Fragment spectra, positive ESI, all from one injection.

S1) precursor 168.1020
81.0699 | 3 / 85.0284 | 6 <C4H5O2+ (C5H9N lost)> /
107.0492 | 100 <C7H7O+ (C2H7NO lost)> / 108.0523 | 6 /
109.0285 | 4 / 123.0805 | 4 /
126.0550 | 5 <C6H8NO2+ (C3H6 lost)> / 127.0391 | 9 /
139.0728 | 17 / 141.0547 | 4 /
144.9975 | 11 / 150.0549 | 12 /
151.0730 | 44 / 168.1012 | 11 <C9H14NO2+ precursor>
ID: Composition C9H14NO2+; not identified further. RT = 0.4 min

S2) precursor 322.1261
96.0444 | 3 <C5H6NO+> / 99.0441 | 4 <C5H7O2+> /
139.0728 | 24 <C6H12NaO2+> / 151.0728 | 59 <C7H12NaO2+> /
152.0758 | 4 / 183.0991 | 31 <C8H16NaO3+> /
184.1029 | 3 / 210.1688 | 3 /
257.0452 | 5 / 263.2375 | 4 /
274.9989 | 5 / 275.0551 | 3 /
281.0219 | 5 / 322.1265 | 100 <C14H21NNaO6+ precursor>
ID: Composition C14H21NNaO6+; not identified further. This ion alone may not settle the call. RT = 0.7 min

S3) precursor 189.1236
56.9651 | 7 / 86.0965 | 100 <C5H12N+> /
97.1013 | 8 / 113.9638 | 8 /
125.0178 | 5 / 125.0961 | 10 /
132.1020 | 91 <C6H14NO2+ (C2H3NO lost)> / 136.0283 | 7 /
137.0362 | 7 / 143.1180 | 58 <C7H15N2O+ (CH2O2 lost)> /
145.0335 | 9 / 146.0419 | 10 /
146.0598 | 28 / 189.1268 | 5
ID: Tentative: Gly-Leu (C8H16N2O3, [M+H]+), CC(C)CC(NC(=O)CN)C(=O)O, or a close isomer. The isomer Gly-Ile (CCC(C)C(N=C(O)CN)C(=O)O) fits about as well. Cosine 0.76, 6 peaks. RT = 0.7 min

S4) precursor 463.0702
147.0805 | 7 / 165.0912 | 6 /
218.9742 | 8 / 236.9848 | 9 /
238.9636 | 11 / 256.9744 | 11 /
273.0420 | 6 / 280.9745 | 12 /
298.9846 | 26 / 383.0575 | 8 /
401.0671 | 13 <C13H12ClF2N8O3+ (CH2O3 lost)> / 427.0474 | 7 <C14H10ClF2N8O4+ (2 H2O lost)> /
445.0571 | 14 <C14H12ClF2N8O5+ (H2O lost)> / 463.0686 | 100 <C14H14ClF2N8O6+ precursor>
ID: Best formula C14H13ClF2N8O6 as [M+H]+; not identified further. RT = 1.5 min

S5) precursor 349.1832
105.0699 | 1 <C8H9+> / 133.0648 | 11 <C9H9O+> /
135.0441 | 17 <C8H7O2+> / 139.0729 | 2 <C6H12NaO2+> /
178.0977 | 2 / 189.0910 | 2 <C12H13O2+> /
207.1007 | 2 <C12H15O3+> / 236.0969 | 2 /
261.0210 | 4 / 263.0591 | 2 /
281.0694 | 3 / 297.0418 | 2 /
309.0641 | 5 / 349.1832 | 100 <C14H30NaO8+ precursor>
ID: heptaethylene glycol, OCCOCCOCCOCCOCCOCCOCCO; C14H30O8, [M+Na]+. No standard was run. Class: Organooxygen compounds. This ion alone may not settle the call. RT = 2.4 min

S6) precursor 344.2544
72.0445 | 5 <C3H6NO+> / 86.0965 | 36 <C5H12N+> /
100.1122 | 10 <C6H14N+> / 126.0914 | 6 <C7H12NO+> /
128.1071 | 100 <C7H14NO+> / 153.0900 | 6 /
156.1021 | 74 <C8H14NO2+> / 185.1648 | 5 <C10H21N2O+> /
189.1238 | 7 <C8H17N2O3+> / 199.1806 | 10 <C11H23N2O+> /
227.1757 | 6 <C12H23N2O2+> / 241.1913 | 38 <C13H25N2O2+> /
245.0244 | 6 / 257.0245 | 10
ID: Ion C17H34N3O4+, likely [M+H]+ of C17H33N3O4; structure open. RT = 3.0 min

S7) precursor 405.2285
120.0810 | 4 / 144.0808 | 100 <C10H10N+> /
145.0843 | 6 / 159.0918 | 3 /
167.0701 | 4 / 186.0913 | 5 <C12H12NO+> /
203.1180 | 62 <C12H15N2O+> / 204.1213 | 5 /
263.1620 | 3 / 264.1654 | 5 /
265.1782 | 6 / 286.1415 | 3 /
387.2169 | 4 / 405.2242 | 31 <C24H29N4O2+ precursor>
ID: Composition C24H29N4O2+; not identified further. RT = 3.5 min

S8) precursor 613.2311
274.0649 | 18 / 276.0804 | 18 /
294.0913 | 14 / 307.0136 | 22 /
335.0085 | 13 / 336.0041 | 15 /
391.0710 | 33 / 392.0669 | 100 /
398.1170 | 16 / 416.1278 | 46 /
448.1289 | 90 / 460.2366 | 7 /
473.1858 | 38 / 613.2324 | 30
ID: Unknown. RT = 4.8 min

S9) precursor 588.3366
232.9872 | 1 / 282.1422 | 1 <C11H21N3NaO4+> /
301.1886 | 1 <C16H26N2NaO2+> / 400.2575 | 2 <C21H35N3NaO3+> /
420.0710 | 1 / 425.2662 | 1 /
426.2688 | 1 <C18H37N5NaO5+> / 461.2738 | 1 <C22H38N4NaO5+> /
471.2949 | 1 <C24H40N4NaO4+> / 516.3164 | 1 /
517.3021 | 1 <C27H41N4O6+ (CH6NNaO lost)> / 547.1351 | 2 /
560.3406 | 3 <C27H47N5NaO6+ (CO lost)> / 588.3349 | 100 <C28H47N5NaO7+ precursor>
ID: Ion C28H47N5NaO7+, likely [M+Na]+ of C28H47N5O7; structure open. Class: Peptidomimetics. RT = 4.9 min

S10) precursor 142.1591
55.0546 | 20 <C4H7+ (C5H13N lost)> / 56.0498 | 12 <C3H6N+ (C6H14 lost)> /
59.0607 | 16 / 69.0700 | 48 <C5H9+ (C4H11N lost)> /
70.0653 | 11 <C4H8N+ (C5H12 lost)> / 83.0856 | 31 <C6H11+ (C3H9N lost)> /
84.0809 | 26 <C5H10N+ (C4H10 lost)> / 97.0761 | 14 /
100.0506 | 24 / 100.0869 | 12 /
118.9675 | 13 / 125.0234 | 11 /
125.1074 | 19 / 142.1591 | 100 <C9H20N+ precursor>
ID: Composition C9H20N+; not identified further. RT = 11.7 min

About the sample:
Mass spectrometer: Q Exactive
Run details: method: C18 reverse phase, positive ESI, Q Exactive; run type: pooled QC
Study: Chemical and Genetic Fungal Diversity
